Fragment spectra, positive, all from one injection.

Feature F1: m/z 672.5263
#1 488.233 / 4
#2 210.115 / 4
#3 173.154 / 19 = C10H21O2+
#4 133.086 / 4 = C6H13O3+
#5 117.091 / 9 = C6H13O2+
#6 115.112 / 9 = C7H15O+
#7 89.060 / 10 = C4H9O2+
#8 59.050 / 100 = C3H7O+
#9 57.070 / 11 = C4H9+
Result: Likely formula C34H70O11 ([M+NH4]+, ion C34H74NO11+). Likely class: Organooxygen compounds. RT 359 s.
Chance of each structure for C34H70O11 [M+NH4]+: 0.20 CCCCOC(C)COC(C)COC(C)COC(C)COC(C)COC(C)COC(C)COC(C)COC(C)COC(C)CO | 0.18 CCCCOCC(C)OCC(C)OCC(C)OCC(C)OCC(C)OCC(C)OCC(C)OCC(C)OCC(C)OCC(C)O (in silico) | 0.62 not listed

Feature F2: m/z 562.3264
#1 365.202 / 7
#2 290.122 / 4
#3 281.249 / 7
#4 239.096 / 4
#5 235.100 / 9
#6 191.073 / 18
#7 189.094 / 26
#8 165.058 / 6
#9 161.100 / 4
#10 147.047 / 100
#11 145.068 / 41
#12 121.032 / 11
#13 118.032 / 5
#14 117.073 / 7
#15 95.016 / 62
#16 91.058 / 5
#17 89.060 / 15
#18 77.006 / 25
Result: Unknown. RT 359 s.

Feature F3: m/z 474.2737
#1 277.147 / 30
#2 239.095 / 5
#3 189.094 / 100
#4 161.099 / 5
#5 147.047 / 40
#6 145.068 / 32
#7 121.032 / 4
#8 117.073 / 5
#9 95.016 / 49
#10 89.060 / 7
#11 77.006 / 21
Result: No confident match or formula. RT 360 s.

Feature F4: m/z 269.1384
#1 157.013 / 72 = C6H5O5+
#2 139.003 / 100
#3 111.008 / 15 = C5H3O3+
#4 68.997 / 5 = C3HO2+
#5 57.070 / 19 = C4H9+
Result: Composition C14H21O5+; not identified further. RT 362 s.

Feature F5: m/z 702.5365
#1 593.577 / 6
#2 566.082 / 7
#3 429.864 / 6
#4 412.852 / 5
#5 313.110 / 7
#6 263.181 / 5 = C20H23+
#7 209.854 / 6
#8 177.112 / 11 = C8H17O4+
#9 133.086 / 44 = C6H13O3+
#10 126.919 / 6
#11 117.091 / 10 = C6H13O2+
#12 89.060 / 100 = C4H9O2+
#13 87.044 / 8 = C4H7O2+
#14 85.101 / 13 = C6H13+
#15 73.065 / 11 = C4H9O+
#16 71.086 / 22 = C5H11+
#17 69.070 / 5 = C5H9+
#18 57.070 / 27 = C4H9+
Result: Likely formula C35H72O12 ([M+NH4]+, ion C35H76NO12+). Likely class: Organooxygen compounds. RT 364 s.
Chance of each structure for C35H72O12 [M+NH4]+: 0.30 CCCCCCCCCCCCCOCCOCCOCCOCCOCCOCCOCCOCCOCCOCCOCCO | 0.08 CC(C)CCCCCCCCCCOCCOCCOCCOCCOCCOCCOCCOCCOCCOCCOCCO | 0.62 not listed

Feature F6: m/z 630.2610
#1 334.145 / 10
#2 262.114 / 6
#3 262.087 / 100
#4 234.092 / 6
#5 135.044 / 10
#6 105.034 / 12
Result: Unassigned. RT 367 s.

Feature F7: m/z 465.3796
#1 313.086 / 19
#2 313.050 / 11
#3 255.233 / 23 = C16H31O2+
#4 135.840 / 6
#5 133.086 / 36
#6 117.070 / 6 = C9H9+
#7 89.060 / 100
#8 85.101 / 7 = C6H13+
#9 71.086 / 22 = C5H11+
#10 57.070 / 29 = C4H9+
Result: Likely formula C25H52O7 ([M+H]+, ion C25H53O7+). RT 372 s.
Chance of each structure for C25H52O7 [M+H]+: 0.30 CCCCCCCCCCCCCOCCOCCOCCOCCOCCOCCO | 0.12 CC(C)CCCCCCCCCCOCCOCCOCCOCCOCCOCCO | 0.58 not listed

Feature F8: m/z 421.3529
#1 239.149 / 7 = C10H23O6+
#2 177.112 / 6
#3 133.086 / 23
#4 100.136 / 5
#5 89.060 / 100
#6 85.101 / 16 = C6H13+
#7 71.086 / 24 = C5H11+
#8 57.070 / 24 = C4H9+
Result: Likely formula C23H48O6 ([M+H]+, ion C23H49O6+). Likely class: Organooxygen compounds. RT 373 s.
Chance of each structure for C23H48O6 [M+H]+: 0.48 2-[2-[2-[2-(2-tridecoxyethoxy)ethoxy]ethoxy]ethoxy]ethanol, CCCCCCCCCCCCCOCCOCCOCCOCCOCCO | 0.52 not listed

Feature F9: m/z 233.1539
#1 111.117 / 76 = C8H15+
#2 105.034 / 53 = C7H5O+
#3 83.086 / 5 = C6H11+
#4 69.070 / 100 = C5H9+
#5 55.055 / 8 = C4H7+
Result: Composition C15H21O2+; not identified further. Likely class: Benzene and substituted derivatives. RT 374 s.

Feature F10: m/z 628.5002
#1 313.069 / 9
#2 221.139 / 4 = C10H21O5+
#3 177.113 / 9 = C8H17O4+
#4 133.086 / 41 = C6H13O3+
#5 117.091 / 8 = C6H13O2+
#6 89.060 / 100 = C4H9O2+
#7 87.044 / 11 = C4H7O2+
#8 85.101 / 16 = C6H13+
#9 73.065 / 9 = C4H9O+
#10 71.086 / 27 = C5H11+
#11 57.070 / 24 = C4H9+
Result: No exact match. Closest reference: Polidocanol, CCCCCCCCCCCCOCCOCCOCCOCCOCCOCCOCCOCCOCCO ([M+NH4]+ 600.4681), shifted by +28.0313 (+C2H4). (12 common, 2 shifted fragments) That gives C32H66O10 ([M+NH4]+). Probably C2H4 more (chain two carbons longer, or two methyls); the site is not known. The formula is firmer than the structure. RT 385 s.

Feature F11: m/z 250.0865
#1 250.087 / 24 = C16H12NO2+ (precursor)
#2 232.076 / 100 = C16H10NO+ (H2O lost)
#3 204.081 / 19 = C15H10N+ (CH2O2 lost)
#4 105.034 / 26 = C7H5O+
Result: Composition C16H12NO2+; not identified further. RT 389 s.

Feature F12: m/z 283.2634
#1 237.222 / 56
#2 219.211 / 98 = C16H27+ (C2H8O2 lost)
#3 149.133 / 67 = C11H17+
#4 135.117 / 96 = C10H15+
#5 123.117 / 41 = C9H15+
#6 121.101 / 85 = C9H13+
#7 109.101 / 41 = C8H13+
#8 107.086 / 51 = C8H11+
#9 97.101 / 76 = C7H13+
#10 95.086 / 71 = C7H11+
#11 93.070 / 47 = C7H9+
#12 83.086 / 93 = C6H11+
#13 81.070 / 98 = C6H9+
#14 71.086 / 40 = C5H11+
#15 69.070 / 100 = C5H9+
#16 67.055 / 38 = C5H7+
#17 57.070 / 68 = C4H9+
#18 55.055 / 46 = C4H7+
Result: C18H34O2, [M+H]+: FA 18:1 or an isomer (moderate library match). Belongs to fatty acid. RT 389 s.

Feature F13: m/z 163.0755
#1 163.076 / 27 = C10H11O2+ (precursor)
#2 105.034 / 100 = C7H5O+ (C3H6O lost)
#3 103.113 / 5
#4 75.990 / 6
#5 52.042 / 5
Result: Composition C10H11O2+; not identified further. May be an in-source fragment. RT 407 s.

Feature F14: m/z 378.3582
#1 361.332 / 16 = C21H45O4+ (NH3 lost)
#2 327.750 / 5
#3 204.770 / 5
#4 151.097 / 51 = C6H15O4+
#5 133.086 / 30
#6 125.001 / 5
#7 115.076 / 4 = C6H11O2+
#8 107.071 / 6 = C4H11O3+
#9 97.102 / 6 = C7H13+
#10 97.065 / 8 = C6H9O+
#11 89.060 / 100
#12 85.101 / 17 = C6H13+
#13 71.086 / 22 = C5H11+
#14 57.070 / 24 = C4H9+
#15 57.034 / 4 = C3H5O+
Result: Likely formula C21H44O4 ([M+NH4]+, ion C21H48NO4+). Likely class: Organooxygen compounds. RT 412 s.
Chance of each structure for C21H44O4 [M+NH4]+: 0.57 2-[2-(2-pentadecoxyethoxy)ethoxy]ethanol, CCCCCCCCCCCCCCCOCCOCCOCCO | 0.43 not listed

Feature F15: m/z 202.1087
#1 202.109 / 16 = C10H12N5+ (precursor)
#2 179.093 / 5
#3 161.082 / 100 = C8H9N4+ (C2H3N lost)
#4 141.911 / 5
#5 120.056 / 20 = C6H6N3+ (C4H6N2 lost)
#6 111.055 / 5
#7 81.940 / 4
#8 79.029 / 6 = C4H3N2+
#9 70.017 / 4
Result: Composition C10H12N5+; not identified further. RT 475 s.

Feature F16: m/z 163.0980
#1 163.098 / 77 = C8H11N4+ (precursor)
#2 140.082 / 25
#3 136.087 / 54 = C7H10N3+ (HCN lost)
#4 123.079 / 42 = C6H9N3+•
#5 122.071 / 100 = C6H8N3+ (C2H3N lost)
#6 105.033 / 14
#7 97.076 / 10 = C5H9N2+ (C3H2N2 lost)
#8 95.060 / 9 = C5H7N2+ (C3H4N2 lost)
#9 82.053 / 42
#10 81.045 / 53 = C4H5N2+ (C4H6N2 lost)
#11 54.034 / 91 = C3H4N+
Result: Composition C8H11N4+; not identified further. RT 477 s.

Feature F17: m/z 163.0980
#1 163.098 / 79 = C8H11N4+ (precursor)
#2 140.082 / 18
#3 139.131 / 5
#4 136.087 / 56 = C7H10N3+ (HCN lost)
#5 123.087 / 5
#6 123.079 / 27 = C6H9N3+•
#7 122.071 / 100 = C6H8N3+ (C2H3N lost)
#8 105.033 / 12
#9 97.076 / 9 = C5H9N2+ (C3H2N2 lost)
#10 95.060 / 10 = C5H7N2+ (C3H4N2 lost)
#11 82.053 / 45
#12 81.045 / 50 = C4H5N2+ (C4H6N2 lost)
#13 54.034 / 80 = C3H4N+
Result: Composition C8H11N4+; not identified further. RT 507 s.

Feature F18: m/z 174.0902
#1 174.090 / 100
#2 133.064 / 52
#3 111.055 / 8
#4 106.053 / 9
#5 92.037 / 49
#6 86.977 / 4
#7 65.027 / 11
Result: No annotation. RT 515 s.

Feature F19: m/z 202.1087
#1 202.109 / 15 = C10H12N5+ (precursor)
#2 179.093 / 10
#3 161.082 / 100 = C8H9N4+ (C2H3N lost)
#4 120.056 / 16 = C6H6N3+ (C4H6N2 lost)
#5 79.029 / 6 = C4H3N2+
Result: Composition C10H12N5+; not identified further. RT 554 s.

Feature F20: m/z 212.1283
#1 212.128 / 100 = C11H18NO3+ (precursor)
#2 194.118 / 11 = C11H16NO2+ (H2O lost)
#3 170.118 / 11 = C9H16NO2+ (C2H2O lost)
#4 167.032 / 6
#5 154.086 / 21 = C8H12NO2+ (C3H6O lost)
#6 153.091 / 38 = C9H13O2+ (C2H5NO lost)
#7 152.107 / 30 = C9H14NO+ (C2H4O2 lost)
#8 138.092 / 23 = C8H12NO+ (C3H6O2 lost)
#9 135.080 / 6 = C9H11O+ (C2H7NO2 lost)
#10 113.060 / 5 = C6H9O2+ (C5H9NO lost)
#11 112.076 / 22 = C6H10NO+
#12 111.081 / 46 = C7H11O+
#13 110.097 / 47 = C7H12N+
#14 96.081 / 41 = C6H10N+
#15 93.070 / 24 = C7H9+
#16 91.054 / 32 = C7H7+
#17 68.025 / 5
#18 60.045 / 7 = C2H6NO+
Result: Composition C11H18NO3+; not identified further. RT 611 s.

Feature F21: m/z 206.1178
#1 206.118 / 100 = C12H16NO2+ (precursor)
#2 189.091 / 23 = C12H13O2+ (NH3 lost)
#3 189.075 / 4
#4 183.003 / 3
#5 165.091 / 7 = C10H13O2+ (C2H3N lost)
#6 164.989 / 2
#7 164.107 / 3 = C10H14NO+ (C2H2O lost)
#8 161.096 / 5 = C11H13O+ (CH3NO lost)
#9 149.060 / 12 = C9H9O2+ (C3H7N lost)
#10 123.964 / 3
#11 123.044 / 21 = C7H7O2+ (C5H9N lost)
#12 121.065 / 2 = C8H9O+ (C4H7NO lost)
#13 109.861 / 2
#14 58.066 / 38 = C3H8N+
Result: Composition C12H16NO2+; not identified further. RT 612 s.

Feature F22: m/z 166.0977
#1 166.098 / 29 = C8H12N3O+ (precursor)
#2 142.967 / 5
#3 125.083 / 4
#4 125.071 / 11 = C6H9N2O+ (C2H3N lost)
#5 124.087 / 100 = C6H10N3+ (C2H2O lost)
#6 124.076 / 26 = C7H10NO+ (CH2N2 lost)
#7 120.081 / 8
#8 107.086 / 15
#9 68.943 / 5
Result: Composition C8H12N3O+; not identified further. RT 613 s.

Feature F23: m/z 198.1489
#1 198.149 / 100 = C11H20NO2+ (precursor)
#2 156.175 / 9
#3 156.139 / 4 = C9H18NO+ (C2H2O lost)
#4 139.148 / 3 = C10H19+ (CHNO2 lost)
#5 139.112 / 44 = C9H15O+ (C2H5NO lost)
#6 138.128 / 20 = C9H16N+ (C2H4O2 lost)
#7 121.101 / 59 = C9H13+ (C2H7NO2 lost)
#8 100.076 / 16 = C5H10NO+ (C6H10O lost)
#9 97.101 / 7 = C7H13+
#10 95.086 / 6 = C7H11+
#11 93.070 / 3 = C7H9+
#12 91.054 / 21 = C7H7+
#13 83.086 / 10 = C6H11+
#14 80.948 / 4
#15 69.070 / 5 = C5H9+
#16 60.045 / 15 = C2H6NO+
#17 58.066 / 15 = C3H8N+
#18 55.055 / 8 = C4H7+
Result: Composition C11H20NO2+; not identified further. RT 613 s.

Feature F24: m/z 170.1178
#1 170.118 / 52 = C9H16NO2+ (precursor)
#2 128.144 / 9
#3 128.107 / 39 = C7H14NO+ (C2H2O lost)
#4 113.964 / 11
#5 111.081 / 100 = C7H11O+ (C2H5NO lost)
#6 93.930 / 6
#7 83.086 / 8 = C6H11+ (C3H5NO2 lost)
#8 69.070 / 12 = C5H9+
#9 60.045 / 14 = C2H6NO+
Result: Composition C9H16NO2+; not identified further. RT 614 s.

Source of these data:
Organism or sample type: Homo sapiens
MS platform: Q Exactive
Study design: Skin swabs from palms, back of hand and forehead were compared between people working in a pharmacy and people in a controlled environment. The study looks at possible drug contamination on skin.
Run details: material: skin swab
Dataset: Pharm vs Control Skin study
